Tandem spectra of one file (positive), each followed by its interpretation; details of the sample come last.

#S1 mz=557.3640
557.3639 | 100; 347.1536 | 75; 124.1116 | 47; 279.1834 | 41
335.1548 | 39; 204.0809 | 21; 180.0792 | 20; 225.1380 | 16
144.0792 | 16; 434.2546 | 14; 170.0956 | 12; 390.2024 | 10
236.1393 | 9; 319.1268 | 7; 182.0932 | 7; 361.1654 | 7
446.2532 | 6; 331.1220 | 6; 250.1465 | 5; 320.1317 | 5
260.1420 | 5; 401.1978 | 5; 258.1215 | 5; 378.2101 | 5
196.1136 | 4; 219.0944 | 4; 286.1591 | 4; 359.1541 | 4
[M+H]+, C38H44N4, CCC1CN2CCC34C5=C(CC6(CC7CC(CC)N8CCC9(C6=Nc6ccccc69)C78)CN5c5ccccc53)C1CC24, Leucoridine A [level 2] No standard was run, so an isomer is possible.
Fragment ions: m/z 124.1116 C8H14N+ | m/z 144.0792 C10H10N+ | m/z 170.0956 C12H12N+ | m/z 180.0792 C13H10N+ | m/z 196.1136 C14H14N+ | m/z 204.0809 C15H10N+ | m/z 225.1380 C15H17N2+ | m/z 260.1420 C19H18N+ | m/z 279.1834 C19H23N2+ | m/z 286.1591 C21H20N+ | m/z 331.1220 C24H15N2+ | m/z 335.1548 C24H19N2+ | m/z 347.1536 C25H19N2+ | m/z 359.1541 C26H19N2+ | m/z 401.1978 C29H25N2+ | m/z 434.2546 C30H32N3+ | m/z 557.3639 C38H45N4+ (precursor)

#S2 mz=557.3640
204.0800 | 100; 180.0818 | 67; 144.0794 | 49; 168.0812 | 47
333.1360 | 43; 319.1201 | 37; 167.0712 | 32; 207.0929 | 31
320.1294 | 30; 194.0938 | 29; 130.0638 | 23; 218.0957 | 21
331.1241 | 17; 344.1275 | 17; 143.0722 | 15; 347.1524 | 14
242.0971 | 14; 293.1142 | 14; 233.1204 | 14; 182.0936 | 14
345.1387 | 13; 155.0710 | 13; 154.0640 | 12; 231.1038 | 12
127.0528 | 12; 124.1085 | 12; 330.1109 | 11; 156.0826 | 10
Neutral formula C38H44N4 ([M+H]+); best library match Leucoridine A, SMILES CCC1CN2CCC34C5=C(CC6(CC7CC(CC)N8CCC9(C6=Nc6ccccc69)C78)CN5c5ccccc53)C1CC24. Regioisomers cannot be ruled out by MS2.
Fragment ions: m/z 127.0528 C10H7+ | m/z 130.0638 C9H8N+ | m/z 144.0794 C10H10N+ | m/z 154.0640 C11H8N+ | m/z 168.0812 C12H10N+ | m/z 180.0818 C13H10N+ | m/z 204.0800 C15H10N+ | m/z 207.0929 C14H11N2+ | m/z 218.0957 C16H12N+ | m/z 242.0971 C18H12N+ | m/z 319.1201 C23H15N2+ | m/z 331.1241 C24H15N2+ | m/z 333.1360 C24H17N2+ | m/z 345.1387 C25H17N2+ | m/z 347.1524 C25H19N2+

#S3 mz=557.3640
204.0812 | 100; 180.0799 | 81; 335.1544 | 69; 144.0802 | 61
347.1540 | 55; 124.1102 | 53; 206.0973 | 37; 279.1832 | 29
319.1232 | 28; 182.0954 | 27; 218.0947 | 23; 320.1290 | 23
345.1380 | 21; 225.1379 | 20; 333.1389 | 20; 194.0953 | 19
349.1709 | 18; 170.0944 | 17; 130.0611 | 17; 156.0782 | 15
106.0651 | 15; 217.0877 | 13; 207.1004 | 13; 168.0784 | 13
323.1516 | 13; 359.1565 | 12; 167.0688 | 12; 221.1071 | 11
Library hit: Leucoridine A; C38H44N4; [M+H]+; CCC1CN2CCC34C5=C(CC6(CC7CC(CC)N8CCC9(C6=Nc6ccccc69)C78)CN5c5ccccc53)C1CC24.
Fragment ions: m/z 106.0651 C7H8N+ | m/z 144.0802 C10H10N+ | m/z 180.0799 C13H10N+ | m/z 182.0954 C13H12N+ | m/z 194.0953 C14H12N+ | m/z 204.0812 C15H10N+ | m/z 206.0973 C15H12N+ | m/z 218.0947 C16H12N+ | m/z 221.1071 C15H13N2+ | m/z 225.1379 C15H17N2+ | m/z 279.1832 C19H23N2+ | m/z 319.1232 C23H15N2+ | m/z 323.1516 C23H19N2+ | m/z 333.1389 C24H17N2+ | m/z 335.1544 C24H19N2+ | m/z 345.1380 C25H17N2+ | m/z 347.1540 C25H19N2+ | m/z 349.1709 C25H21N2+ | m/z 359.1565 C26H19N2+

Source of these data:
Material: pure compound standard: Leucoridine%20A
Extract: methanol
Run type: standard
Method: LC-ESI-QTOF positive mode, C18, MS/MS 30/50/70 eV
Data set: MetaboLights MTBLS142 - GNPS Collected tandem mass spectrometry data on monoterpene indole alkaloids from natural product chemistry research
Repository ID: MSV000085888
